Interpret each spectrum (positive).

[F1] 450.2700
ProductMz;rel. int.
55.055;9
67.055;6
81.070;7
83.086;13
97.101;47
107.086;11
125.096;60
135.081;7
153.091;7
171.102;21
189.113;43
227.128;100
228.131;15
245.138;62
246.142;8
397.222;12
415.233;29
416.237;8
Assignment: Best ion formula, uncertain: C21H40NO9+. Elutes at 242 s.

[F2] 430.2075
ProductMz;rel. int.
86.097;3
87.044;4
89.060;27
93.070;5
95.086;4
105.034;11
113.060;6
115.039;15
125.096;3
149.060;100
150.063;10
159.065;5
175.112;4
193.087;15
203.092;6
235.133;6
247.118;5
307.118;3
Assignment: Likely formula C20H28O9 ([M+NH4]+, ion C20H32NO9+). Likely class: Benzene and substituted derivatives. Confidence 0.95. Elutes at 239 s.
Candidates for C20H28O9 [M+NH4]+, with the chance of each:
  12% O=C(CCCC(=O)OCCOCCOC(=O)c1ccccc1)OCCOCCO (in silico)
  88% none of these

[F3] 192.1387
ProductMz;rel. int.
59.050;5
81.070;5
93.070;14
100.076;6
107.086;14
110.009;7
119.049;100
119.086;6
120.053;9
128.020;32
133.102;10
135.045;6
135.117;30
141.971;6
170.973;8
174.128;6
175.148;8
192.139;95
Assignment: Composition C12H18NO+; not identified further. Confidence 0.98. Elutes at 239 s.
